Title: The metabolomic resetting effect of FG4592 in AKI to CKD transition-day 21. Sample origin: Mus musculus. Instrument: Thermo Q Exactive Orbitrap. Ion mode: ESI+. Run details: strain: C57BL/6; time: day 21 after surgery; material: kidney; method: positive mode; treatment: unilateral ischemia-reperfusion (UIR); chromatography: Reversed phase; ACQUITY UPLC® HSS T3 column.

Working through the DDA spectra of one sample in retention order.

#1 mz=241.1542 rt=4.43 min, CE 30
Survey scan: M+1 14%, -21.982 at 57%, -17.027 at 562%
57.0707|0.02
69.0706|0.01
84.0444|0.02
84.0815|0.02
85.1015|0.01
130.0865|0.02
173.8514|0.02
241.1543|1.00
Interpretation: The ion is C12H21N2O3+. Class: Carboxylic acids and derivatives. (p = 0.92).
Fragment ions: 57.0707: C4H9+ (loss of C8H12N2O3); 69.0706: C5H9+ (loss of C7H12N2O3); 84.0444: C4H6NO+ (loss of C8H15NO2); 84.0815: C5H10N+ (loss of C7H11NO3); 85.1015: C6H13+ (loss of C6H8N2O3); 130.0865: C6H12NO2+ (loss of C6H9NO); 241.1543: C12H21N2O3+ (precursor)

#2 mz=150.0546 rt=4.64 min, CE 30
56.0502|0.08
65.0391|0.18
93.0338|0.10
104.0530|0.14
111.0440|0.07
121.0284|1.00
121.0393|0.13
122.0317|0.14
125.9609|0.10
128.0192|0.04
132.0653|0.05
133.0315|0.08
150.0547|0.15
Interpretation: The ion is C8H8NO2+. (p = 1.00).
Fragment ions: 65.0391: C5H5+ (loss of C3H3NO2); 93.0338: C6H5O+ (loss of C2H3NO); 111.0440: C6H7O2+ (loss of C2HN); 121.0284: C7H5O2+ (loss of CH3N); 150.0547: C8H8NO2+ (precursor)

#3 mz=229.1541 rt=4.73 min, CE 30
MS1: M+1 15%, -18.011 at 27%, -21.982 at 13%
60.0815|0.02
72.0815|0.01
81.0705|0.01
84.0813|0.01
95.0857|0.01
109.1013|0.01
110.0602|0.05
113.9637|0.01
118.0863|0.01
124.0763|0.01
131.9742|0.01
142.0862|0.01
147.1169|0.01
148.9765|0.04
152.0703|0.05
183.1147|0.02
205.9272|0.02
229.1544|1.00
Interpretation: The ion is C11H21N2O3+. This ion alone may not settle the call. (p = 0.97).
Fragment ions: 60.0815: C3H10N+ (loss of C8H11NO3); 72.0815: C4H10N+ (loss of C7H11NO3); 81.0705: C6H9+ (loss of C5H12N2O3); 84.0813: C5H10N+ (loss of C6H11NO3); 95.0857: C7H11+ (loss of C4H10N2O3); 109.1013: C8H13+ (loss of C3H8N2O3); 110.0602: C6H8NO+ (loss of C5H13NO2); 118.0863: C5H12NO2+ (loss of C6H9NO); 124.0763: C7H10NO+ (loss of C4H11NO2); 142.0862: C7H12NO2+ (loss of C4H9NO); 152.0703: C8H10NO2+ (loss of C3H11NO); 229.1544: C11H21N2O3+ (precursor)

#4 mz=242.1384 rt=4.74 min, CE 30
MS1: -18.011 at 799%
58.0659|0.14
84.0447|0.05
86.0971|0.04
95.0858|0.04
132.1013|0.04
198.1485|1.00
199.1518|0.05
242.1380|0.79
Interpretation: The ion is C12H20NO4+. (p = 0.99).
Fragment ions: 58.0659: C3H8N+ (loss of C9H12O4); 84.0447: C4H6NO+ (loss of C8H14O3); 86.0971: C5H12N+ (loss of C7H8O4); 95.0858: C7H11+ (loss of C5H9NO4); 132.1013: C6H14NO2+ (loss of C6H6O2); 198.1485: C11H20NO2+ (loss of CO2); 242.1380: C12H20NO4+ (precursor)

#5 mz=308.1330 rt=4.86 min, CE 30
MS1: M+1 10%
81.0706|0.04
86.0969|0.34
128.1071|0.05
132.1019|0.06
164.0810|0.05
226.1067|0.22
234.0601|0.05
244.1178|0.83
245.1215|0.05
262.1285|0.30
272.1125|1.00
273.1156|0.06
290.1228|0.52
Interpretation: C12H22NO8+; most likely C12H21NO8 as [M+H]+. No structure assigned. Class: Carboxylic acids and derivatives. (p = 0.97).
Candidates for C12H21NO8 [M+H]+, with the chance of each: CC(C)CC(NC(=O)C1OC(O)C(O)C(O)C1O)C(=O)O (in silico), p=10%; other, p=90%
Fragment ions: 81.0706: C6H9+; 86.0969: C5H12N+; 128.1071: C7H14NO+ (loss of C5H8O7); 132.1019: C6H14NO2+ (loss of C6H8O6); 244.1178: C11H18NO5+ (loss of CH2O2 + H2O); 262.1285: C11H20NO6+ (loss of CH2O2); 272.1125: C12H18NO6+ (loss of 2 H2O)

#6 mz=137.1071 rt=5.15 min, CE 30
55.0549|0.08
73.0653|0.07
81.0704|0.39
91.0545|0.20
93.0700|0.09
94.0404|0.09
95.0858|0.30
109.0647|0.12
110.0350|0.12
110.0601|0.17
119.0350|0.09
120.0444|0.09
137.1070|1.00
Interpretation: The ion is C8H13N2+. (p = 1.00).
Candidates for C8H12N2 [M+H]+, with the chance of each: Phenelzine, NNCCc1ccccc1, p=10%; N,n-dimethyl-1,4-phenylenediamine, CN(C)c1ccc(N)cc1, p=4%; other, p=86%
Fragment ions: 55.0549: C4H7+ (loss of C4H6N2); 81.0704: C6H9+ (loss of C2H4N2); 91.0545: C7H7+ (loss of CH6N2); 93.0700: C7H9+ (loss of CH4N2); 95.0858: C7H11+ (loss of CH2N2); 137.1070: C8H13N2+ (precursor)

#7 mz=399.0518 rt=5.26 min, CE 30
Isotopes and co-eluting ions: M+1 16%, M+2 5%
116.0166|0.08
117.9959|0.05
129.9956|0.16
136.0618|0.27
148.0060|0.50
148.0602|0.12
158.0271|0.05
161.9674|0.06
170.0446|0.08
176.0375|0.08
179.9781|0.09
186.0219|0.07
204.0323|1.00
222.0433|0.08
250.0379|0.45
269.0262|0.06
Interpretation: C12H19N2O9S2+; most likely C12H18N2O9S2 as [M+H]+. No structure assigned. (p = 0.97).
Candidates for C12H18N2O9S2 [M+H]+, with the chance of each: O=CNC(CSSCC(NC(CCC(=O)O)C(=O)O)C(=O)O)C(=O)O (in silico), p=13%; other, p=87%
Fragment ions: 116.0166: C4H6NOS+; 117.9959: C3H4NO2S+; 129.9956: C4H4NO2S+; 148.0060: C4H6NO3S+; 148.0602: C5H10NO4+; 158.0271: C6H8NO2S+; 170.0446: C7H8NO4+; 176.0375: C6H10NO3S+; 186.0219: C7H8NO3S+; 204.0323: C7H10NO4S+ (loss of C5H9NO5S); 222.0433: C7H12NO5S+ (loss of C5H7NO4S); 250.0379: C8H12NO6S+ (loss of C4H7NO3S); 269.0262: C7H13N2O5S2+ (loss of C5H6O4)

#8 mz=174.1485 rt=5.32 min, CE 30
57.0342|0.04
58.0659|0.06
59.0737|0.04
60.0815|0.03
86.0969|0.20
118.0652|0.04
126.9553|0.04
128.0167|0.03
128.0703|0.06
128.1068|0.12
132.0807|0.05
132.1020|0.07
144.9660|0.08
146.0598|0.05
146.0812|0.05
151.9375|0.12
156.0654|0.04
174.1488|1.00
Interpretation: The ion is C9H20NO2+. (p = 0.99).
Fragment ions: 57.0342: C3H5O+ (loss of C6H15NO); 58.0659: C3H8N+ (loss of C6H12O2); 60.0815: C3H10N+ (loss of C6H10O2); 86.0969: C5H12N+ (loss of C4H8O2); 128.1068: C7H14NO+ (loss of C2H6O); 132.1020: C6H14NO2+ (loss of C3H6); 174.1488: C9H20NO2+ (precursor)
